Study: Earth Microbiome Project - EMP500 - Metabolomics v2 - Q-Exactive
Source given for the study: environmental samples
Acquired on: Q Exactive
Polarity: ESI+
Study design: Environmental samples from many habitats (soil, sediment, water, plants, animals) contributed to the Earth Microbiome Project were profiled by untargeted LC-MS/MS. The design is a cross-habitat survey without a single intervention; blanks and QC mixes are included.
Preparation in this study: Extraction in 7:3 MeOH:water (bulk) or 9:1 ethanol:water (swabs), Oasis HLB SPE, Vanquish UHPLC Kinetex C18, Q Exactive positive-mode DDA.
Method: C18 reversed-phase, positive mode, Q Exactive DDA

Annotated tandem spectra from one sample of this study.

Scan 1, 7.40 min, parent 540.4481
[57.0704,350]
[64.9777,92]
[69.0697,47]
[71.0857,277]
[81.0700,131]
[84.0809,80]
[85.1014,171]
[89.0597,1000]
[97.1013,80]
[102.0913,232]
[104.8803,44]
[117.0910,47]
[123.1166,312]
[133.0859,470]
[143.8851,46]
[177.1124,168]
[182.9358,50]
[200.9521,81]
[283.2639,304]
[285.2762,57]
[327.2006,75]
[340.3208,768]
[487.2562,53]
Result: Composition C28H62NO8+; not identified further. Class: Organooxygen compounds.
Assigned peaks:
57.0704 C4H9+
69.0697 C5H9+
71.0857 C5H11+
81.0700 C6H9+
85.1014 C6H13+
97.1013 C7H13+
117.0910 C6H13O2+
123.1166 C9H15+
283.2639 C18H35O2+
327.2006 C14H31O8+

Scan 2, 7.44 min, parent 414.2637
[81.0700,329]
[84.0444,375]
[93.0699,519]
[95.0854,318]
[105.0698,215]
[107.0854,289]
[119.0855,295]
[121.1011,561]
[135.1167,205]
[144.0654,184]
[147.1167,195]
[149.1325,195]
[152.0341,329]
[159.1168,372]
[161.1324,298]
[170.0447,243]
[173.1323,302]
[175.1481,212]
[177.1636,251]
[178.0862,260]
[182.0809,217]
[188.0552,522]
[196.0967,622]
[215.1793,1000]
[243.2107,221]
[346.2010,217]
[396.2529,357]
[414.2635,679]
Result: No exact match. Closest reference: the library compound, CC=CC1C(C)=CC2CCC(C)CC2C1(C)C(=O)c1c(O)c(CO)n(C)c1O ([M+H]+ 388.2482), shifted by +26.0157 (+C2H2). Ion C25H36NO4+, neutral C25H35NO4. Likely change: C2H2 more (two carbons and a double bond). The scaffold is a hypothesis.
Assigned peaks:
81.0700 C6H9+
84.0444 C4H6NO+
93.0699 C7H9+
95.0854 C7H11+
105.0698 C8H9+
107.0854 C8H11+
119.0855 C9H11+
121.1011 C9H13+
135.1167 C10H15+
144.0654 C6H10NO3+
147.1167 C11H15+
149.1325 C11H17+
152.0341 C7H6NO3+
159.1168 C12H15+
161.1324 C12H17+
170.0447 C7H8NO4+
173.1323 C13H17+
175.1481 C13H19+
177.1636 C13H21+
178.0862 C10H12NO2+
182.0809 C9H12NO3+
196.0967 C10H14NO3+
215.1793 C16H23+
243.2107 C18H27+
396.2529 C25H34NO3+
414.2635 precursor

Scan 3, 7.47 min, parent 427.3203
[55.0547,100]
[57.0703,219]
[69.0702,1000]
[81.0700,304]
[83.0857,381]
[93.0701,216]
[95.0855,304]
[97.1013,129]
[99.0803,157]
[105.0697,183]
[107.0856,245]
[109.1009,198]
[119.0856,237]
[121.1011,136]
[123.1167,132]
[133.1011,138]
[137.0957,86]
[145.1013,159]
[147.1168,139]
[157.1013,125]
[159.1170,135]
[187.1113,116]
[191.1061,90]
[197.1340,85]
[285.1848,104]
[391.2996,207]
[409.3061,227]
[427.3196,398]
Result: Level 3: related to the [M+H]+ ion of Ergosterol peroxide, CC(C)C(C)C=CC(C)C1CCC2C1(C)CCC1C23C=CC2(CC(O)CCC12C)OO3, with -H2 (-2.0157 Da). That gives C28H42O3 ([M+H]+). Most simply two fewer hydrogens (one more ring or double bond), position undetermined. The link is tentative.
Assigned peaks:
55.0547 C4H7+
57.0703 C4H9+
69.0702 C5H9+
81.0700 C6H9+
83.0857 C6H11+
93.0701 C7H9+
95.0855 C7H11+
97.1013 C7H13+
105.0697 C8H9+
107.0856 C8H11+
109.1009 C8H13+
119.0856 C9H11+
121.1011 C9H13+
123.1167 C9H15+
133.1011 C10H13+
145.1013 C11H13+
147.1168 C11H15+
157.1013 C12H13+
159.1170 C12H15+
187.1113 C13H15O+
191.1061 C12H15O2+
391.2996 C28H39O+
427.3196 precursor

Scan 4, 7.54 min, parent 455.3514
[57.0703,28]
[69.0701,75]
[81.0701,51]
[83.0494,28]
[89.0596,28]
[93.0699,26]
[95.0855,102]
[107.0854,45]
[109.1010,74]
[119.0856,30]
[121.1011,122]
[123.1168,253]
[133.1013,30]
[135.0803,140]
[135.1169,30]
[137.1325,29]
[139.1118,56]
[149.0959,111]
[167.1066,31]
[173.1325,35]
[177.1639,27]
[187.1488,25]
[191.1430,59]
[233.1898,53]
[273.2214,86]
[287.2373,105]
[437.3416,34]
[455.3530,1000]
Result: Level 3: related to the [M+H]+ ion of 11-oxo-alpha-amyrin, CC1CCC2(C)CCC3(C)C(=CC(=O)C4C5(C)CCC(O)C(C)(C)C5CCC43C)C2C1C, with +O -H2 (+13.9793 Da). So [M+H]+ of C30H46O3. Treat the relationship as a lead only.
Assigned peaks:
57.0703 C4H9+
69.0701 C5H9+
81.0701 C6H9+
83.0494 C5H7O+
93.0699 C7H9+
95.0855 C7H11+
107.0854 C8H11+
109.1010 C8H13+
119.0856 C9H11+
121.1011 C9H13+
123.1168 C9H15+
133.1013 C10H13+
135.0803 C9H11O+
135.1169 C10H15+
137.1325 C10H17+
139.1118 C9H15O+
149.0959 C10H13O+
173.1325 C13H17+
177.1639 C13H21+
187.1488 C14H19+
191.1430 C13H19O+
233.1898 C16H25O+
287.2373 C20H31O+
437.3416 C30H45O2+
455.3530 precursor

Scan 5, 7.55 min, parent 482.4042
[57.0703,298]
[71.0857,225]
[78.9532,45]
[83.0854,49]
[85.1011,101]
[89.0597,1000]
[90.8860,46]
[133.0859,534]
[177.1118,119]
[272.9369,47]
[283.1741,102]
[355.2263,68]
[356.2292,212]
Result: Ion C25H56NO7+, likely [M+NH4]+ of C25H52O7; structure open. Class: Organooxygen compounds.
Possible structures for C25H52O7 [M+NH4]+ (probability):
CCCCCCCCCCCCCOCCOCCOCCOCCOCCOCCO, p=30%
CC(C)CCCCCCCCCCOCCOCCOCCOCCOCCOCCO, p=11%
none of these, p=59%
Assigned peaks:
57.0703 C4H9+
71.0857 C5H11+
83.0854 C6H11+
85.1011 C6H13+
283.1741 C12H27O7+

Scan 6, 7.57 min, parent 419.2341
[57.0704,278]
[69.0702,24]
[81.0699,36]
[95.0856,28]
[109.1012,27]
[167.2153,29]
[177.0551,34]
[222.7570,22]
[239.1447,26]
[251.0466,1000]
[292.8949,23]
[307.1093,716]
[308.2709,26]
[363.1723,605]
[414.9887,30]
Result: Composition C24H36O4P+; not identified further. Class: Organic phosphoric acids and derivatives. May be an in-source fragment.
Assigned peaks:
57.0704 C4H9+
251.0466 C12H12O4P+
307.1093 C16H20O4P+
363.1723 C20H28O4P+

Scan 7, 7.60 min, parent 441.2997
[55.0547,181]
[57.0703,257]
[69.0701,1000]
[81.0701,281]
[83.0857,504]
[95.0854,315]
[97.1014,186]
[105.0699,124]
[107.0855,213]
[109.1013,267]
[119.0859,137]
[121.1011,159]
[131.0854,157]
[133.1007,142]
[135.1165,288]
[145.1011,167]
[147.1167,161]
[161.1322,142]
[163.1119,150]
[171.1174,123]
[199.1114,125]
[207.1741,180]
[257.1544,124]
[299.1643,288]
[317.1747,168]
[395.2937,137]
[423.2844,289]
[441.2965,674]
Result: Unassigned.

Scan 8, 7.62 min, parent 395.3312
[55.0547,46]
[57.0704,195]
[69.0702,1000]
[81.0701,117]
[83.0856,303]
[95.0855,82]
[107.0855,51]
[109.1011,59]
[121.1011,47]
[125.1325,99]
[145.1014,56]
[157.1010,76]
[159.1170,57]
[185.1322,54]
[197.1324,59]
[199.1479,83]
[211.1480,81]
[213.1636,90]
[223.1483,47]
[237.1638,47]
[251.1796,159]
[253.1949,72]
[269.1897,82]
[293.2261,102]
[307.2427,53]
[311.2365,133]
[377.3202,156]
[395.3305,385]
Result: Ion C28H43O+, likely [M+H]+ of C28H42O; structure open. Class: Steroids and steroid derivatives.
Possible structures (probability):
CC(C)C(C)C=CC(C)C1CC=C2C3=C(CCC21C)C1(C)CCC(O)CC1=CC3 as [M+H]+, p=22%
Cerevisterol, CC(C)C(C)C=CC(C)C1CCC2C3=CC(O)C4(O)CC(O)CCC4(C)C3CCC21C as [M+H-2H2O]+, p=14%
none of these, p=64%
Assigned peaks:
55.0547 C4H7+
57.0704 C4H9+
69.0702 C5H9+
81.0701 C6H9+
83.0856 C6H11+
95.0855 C7H11+
107.0855 C8H11+
109.1011 C8H13+
121.1011 C9H13+
125.1325 C9H17+
145.1014 C11H13+
157.1010 C12H13+
159.1170 C12H15+
185.1322 C14H17+
197.1324 C15H17+
199.1479 C15H19+
211.1480 C16H19+
213.1636 C16H21+
223.1483 C17H19+
237.1638 C18H21+
251.1796 C19H23+
253.1949 C19H25+
269.1897 C19H25O+
293.2261 C22H29+
307.2427 C23H31+
311.2365 C22H31O+
377.3202 C28H41+
395.3305 precursor

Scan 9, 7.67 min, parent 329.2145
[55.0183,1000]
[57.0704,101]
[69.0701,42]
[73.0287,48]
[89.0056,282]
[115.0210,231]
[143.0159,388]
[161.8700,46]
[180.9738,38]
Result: Not annotated.

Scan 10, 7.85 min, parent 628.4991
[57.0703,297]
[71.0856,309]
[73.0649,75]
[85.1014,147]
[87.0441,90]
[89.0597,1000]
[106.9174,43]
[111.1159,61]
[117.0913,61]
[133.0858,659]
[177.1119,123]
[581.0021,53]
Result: Ion C32H70NO10+, likely [M+NH4]+ of C32H66O10; structure open. Class: Organooxygen compounds.
Possible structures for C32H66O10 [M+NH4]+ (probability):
CCCCCCCCCCCCCCOCCOCCOCCOCCOCCOCCOCCOCCOCCO, p=50%
none of these, p=50%
Assigned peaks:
57.0703 C4H9+
71.0856 C5H11+
73.0649 C4H9O+
85.1014 C6H13+
87.0441 C4H7O2+
89.0597 C4H9O2+
111.1159 C8H15+
117.0913 C6H13O2+
133.0858 C6H13O3+
177.1119 C8H17O4+

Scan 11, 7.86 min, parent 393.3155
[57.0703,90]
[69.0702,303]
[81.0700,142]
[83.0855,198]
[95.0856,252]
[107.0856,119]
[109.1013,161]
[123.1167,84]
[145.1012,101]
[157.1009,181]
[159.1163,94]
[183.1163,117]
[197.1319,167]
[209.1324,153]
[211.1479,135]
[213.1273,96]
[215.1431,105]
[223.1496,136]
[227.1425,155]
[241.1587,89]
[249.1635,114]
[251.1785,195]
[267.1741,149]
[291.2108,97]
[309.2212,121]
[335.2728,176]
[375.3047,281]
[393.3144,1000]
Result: Composition C28H41O+; not identified further.
Assigned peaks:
57.0703 C4H9+
69.0702 C5H9+
81.0700 C6H9+
83.0855 C6H11+
95.0856 C7H11+
107.0856 C8H11+
109.1013 C8H13+
123.1167 C9H15+
145.1012 C11H13+
157.1009 C12H13+
159.1163 C12H15+
183.1163 C14H15+
197.1319 C15H17+
209.1324 C16H17+
211.1479 C16H19+
213.1273 C15H17O+
215.1431 C15H19O+
227.1425 C16H19O+
241.1587 C17H21O+
249.1635 C19H21+
251.1785 C19H23+
267.1741 C19H23O+
291.2108 C22H27+
309.2212 C22H29O+
335.2728 C25H35+
375.3047 C28H39+
393.3144 precursor

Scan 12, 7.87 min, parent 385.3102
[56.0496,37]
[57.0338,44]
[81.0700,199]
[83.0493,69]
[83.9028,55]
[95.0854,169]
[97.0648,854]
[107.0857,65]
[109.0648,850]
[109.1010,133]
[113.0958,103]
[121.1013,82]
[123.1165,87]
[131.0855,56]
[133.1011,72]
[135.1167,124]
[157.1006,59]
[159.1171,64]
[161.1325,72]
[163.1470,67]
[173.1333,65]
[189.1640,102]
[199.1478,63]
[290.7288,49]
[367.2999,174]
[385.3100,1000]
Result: Composition C26H41O2+; not identified further. Class: Steroids and steroid derivatives.
Assigned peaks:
57.0338 C3H5O+
81.0700 C6H9+
83.0493 C5H7O+
95.0854 C7H11+
97.0648 C6H9O+
107.0857 C8H11+
109.0648 C7H9O+
109.1010 C8H13+
113.0958 C7H13O+
121.1013 C9H13+
123.1165 C9H15+
131.0855 C10H11+
133.1011 C10H13+
135.1167 C10H15+
157.1006 C12H13+
159.1171 C12H15+
161.1325 C12H17+
173.1333 C13H17+
189.1640 C14H21+
199.1478 C15H19+
367.2999 C26H39O+
385.3100 precursor

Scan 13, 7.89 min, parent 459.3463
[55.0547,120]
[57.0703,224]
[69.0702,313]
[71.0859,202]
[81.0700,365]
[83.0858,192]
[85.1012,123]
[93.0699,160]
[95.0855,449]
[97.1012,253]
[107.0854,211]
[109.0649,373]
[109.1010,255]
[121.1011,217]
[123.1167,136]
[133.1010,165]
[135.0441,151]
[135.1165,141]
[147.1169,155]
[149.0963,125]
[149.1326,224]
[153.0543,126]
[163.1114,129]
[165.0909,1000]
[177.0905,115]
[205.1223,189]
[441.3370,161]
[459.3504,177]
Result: Composition C29H47O4+; not identified further.
Possible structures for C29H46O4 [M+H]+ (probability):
Cc1c(C)c2c(c(C=O)c1O)CCC(C)(C(=O)CCC(C)CCCC(C)CCCC(C)C)O2, p=24%
Cc1c(C)c2c(c(C)c1O)C=CC(C)(CCCC(C)CCCC(C)CCCC(C)C(=O)O)O2 (in silico), p=3%
none of these, p=73%
Assigned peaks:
55.0547 C4H7+
57.0703 C4H9+
69.0702 C5H9+
71.0859 C5H11+
81.0700 C6H9+
83.0858 C6H11+
85.1012 C6H13+
93.0699 C7H9+
95.0855 C7H11+
97.1012 C7H13+
107.0854 C8H11+
109.0649 C7H9O+
109.1010 C8H13+
121.1011 C9H13+
123.1167 C9H15+
133.1010 C10H13+
135.0441 C8H7O2+
135.1165 C10H15+
147.1169 C11H15+
149.0963 C10H13O+
149.1326 C11H17+
153.0543 C8H9O3+
163.1114 C11H15O+
165.0909 C10H13O2+
177.0905 C11H13O2+
205.1223 C13H17O2+
441.3370 C29H45O3+
459.3504 precursor

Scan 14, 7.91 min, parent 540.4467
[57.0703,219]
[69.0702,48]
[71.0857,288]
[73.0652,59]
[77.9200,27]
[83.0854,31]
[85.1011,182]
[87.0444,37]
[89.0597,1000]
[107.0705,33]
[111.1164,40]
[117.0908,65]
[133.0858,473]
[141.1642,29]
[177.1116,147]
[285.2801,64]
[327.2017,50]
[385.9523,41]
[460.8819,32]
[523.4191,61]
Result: Ion C28H62NO8+, likely [M+NH4]+ of C28H58O8; structure open. Class: Organooxygen compounds.
Possible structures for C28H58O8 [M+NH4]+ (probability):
CCCCCCCCCCCCCCOCCOCCOCCOCCOCCOCCOCCO, p=48%
none of these, p=52%
Assigned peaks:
57.0703 C4H9+
69.0702 C5H9+
71.0857 C5H11+
73.0652 C4H9O+
85.1011 C6H13+
111.1164 C8H15+
117.0908 C6H13O2+
327.2017 C14H31O8+
523.4191 C28H59O8+

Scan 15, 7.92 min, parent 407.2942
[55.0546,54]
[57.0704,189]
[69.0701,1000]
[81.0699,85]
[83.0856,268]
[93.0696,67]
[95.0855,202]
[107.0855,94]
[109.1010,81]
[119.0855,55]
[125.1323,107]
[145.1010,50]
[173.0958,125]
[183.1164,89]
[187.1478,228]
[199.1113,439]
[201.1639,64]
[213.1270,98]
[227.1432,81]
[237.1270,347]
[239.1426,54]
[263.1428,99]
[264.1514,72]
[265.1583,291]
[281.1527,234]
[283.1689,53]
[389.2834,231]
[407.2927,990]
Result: Composition C28H39O2+; not identified further.
Assigned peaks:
55.0546 C4H7+
57.0704 C4H9+
69.0701 C5H9+
81.0699 C6H9+
83.0856 C6H11+
93.0696 C7H9+
95.0855 C7H11+
107.0855 C8H11+
109.1010 C8H13+
119.0855 C9H11+
125.1323 C9H17+
145.1010 C11H13+
173.0958 C12H13O+
183.1164 C14H15+
187.1478 C14H19+
199.1113 C14H15O+
201.1639 C15H21+
213.1270 C15H17O+
227.1432 C16H19O+
237.1270 C17H17O+
239.1426 C17H19O+
263.1428 C19H19O+
265.1583 C19H21O+
281.1527 C19H21O2+
283.1689 C19H23O2+
389.2834 C28H37O+
407.2927 precursor

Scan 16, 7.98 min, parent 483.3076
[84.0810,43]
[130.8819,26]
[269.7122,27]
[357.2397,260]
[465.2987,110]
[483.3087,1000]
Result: Unknown.

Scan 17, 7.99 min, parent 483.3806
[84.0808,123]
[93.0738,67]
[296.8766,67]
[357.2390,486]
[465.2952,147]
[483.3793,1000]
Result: Unknown.

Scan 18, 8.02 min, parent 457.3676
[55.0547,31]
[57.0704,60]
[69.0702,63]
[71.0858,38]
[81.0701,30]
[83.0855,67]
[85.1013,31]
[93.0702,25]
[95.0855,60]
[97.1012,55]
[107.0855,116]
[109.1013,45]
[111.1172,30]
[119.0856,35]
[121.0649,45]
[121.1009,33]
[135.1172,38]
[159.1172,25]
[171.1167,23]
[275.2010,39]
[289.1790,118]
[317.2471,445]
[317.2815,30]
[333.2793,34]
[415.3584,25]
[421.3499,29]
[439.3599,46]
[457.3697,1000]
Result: Composition C30H49O3+; not identified further.
Assigned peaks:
55.0547 C4H7+
57.0704 C4H9+
69.0702 C5H9+
71.0858 C5H11+
81.0701 C6H9+
83.0855 C6H11+
85.1013 C6H13+
93.0702 C7H9+
95.0855 C7H11+
97.1012 C7H13+
107.0855 C8H11+
109.1013 C8H13+
111.1172 C8H15+
119.0856 C9H11+
121.0649 C8H9O+
121.1009 C9H13+
135.1172 C10H15+
159.1172 C12H15+
171.1167 C13H15+
275.2010 C18H27O2+
289.1790 C18H25O3+
317.2471 C21H33O2+
333.2793 C22H37O2+
457.3697 precursor

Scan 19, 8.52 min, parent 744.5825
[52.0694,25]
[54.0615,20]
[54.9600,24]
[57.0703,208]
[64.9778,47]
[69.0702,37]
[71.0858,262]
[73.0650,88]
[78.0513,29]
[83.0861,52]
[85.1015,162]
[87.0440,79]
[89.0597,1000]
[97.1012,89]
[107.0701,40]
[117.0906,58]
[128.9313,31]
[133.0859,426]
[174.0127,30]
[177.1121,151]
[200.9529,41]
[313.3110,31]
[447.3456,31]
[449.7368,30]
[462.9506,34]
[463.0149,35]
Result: Ion C38H82NO12+, likely [M+NH4]+ of C38H78O12; structure open. Class: Organooxygen compounds.
Possible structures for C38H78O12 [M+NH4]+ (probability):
CCCCCCCCCCCCCCCCOCCOCCOCCOCCOCCOCCOCCOCCOCCOCCOCCO, p=44%
none of these, p=56%
Assigned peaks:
57.0703 C4H9+
71.0858 C5H11+
73.0650 C4H9O+
83.0861 C6H11+
85.1015 C6H13+
87.0440 C4H7O2+
89.0597 C4H9O2+
97.1012 C7H13+
117.0906 C6H13O2+
133.0859 C6H13O3+
177.1121 C8H17O4+

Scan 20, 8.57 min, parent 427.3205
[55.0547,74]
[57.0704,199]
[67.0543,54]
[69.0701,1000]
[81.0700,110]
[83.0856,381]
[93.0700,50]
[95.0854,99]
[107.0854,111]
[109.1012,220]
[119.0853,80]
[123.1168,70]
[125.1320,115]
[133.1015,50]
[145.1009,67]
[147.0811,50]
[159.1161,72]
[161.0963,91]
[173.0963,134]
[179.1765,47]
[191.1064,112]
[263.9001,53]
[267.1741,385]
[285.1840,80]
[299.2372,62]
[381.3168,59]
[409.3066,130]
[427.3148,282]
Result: Composition C28H43O3+; not identified further. Class: Steroids and steroid derivatives.
Assigned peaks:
55.0547 C4H7+
57.0704 C4H9+
67.0543 C5H7+
69.0701 C5H9+
81.0700 C6H9+
83.0856 C6H11+
93.0700 C7H9+
95.0854 C7H11+
107.0854 C8H11+
109.1012 C8H13+
119.0853 C9H11+
123.1168 C9H15+
125.1320 C9H17+
133.1015 C10H13+
145.1009 C11H13+
147.0811 C10H11O+
159.1161 C12H15+
161.0963 C11H13O+
173.0963 C12H13O+
191.1064 C12H15O2+
267.1741 C19H23O+
285.1840 C19H25O2+
299.2372 C21H31O+
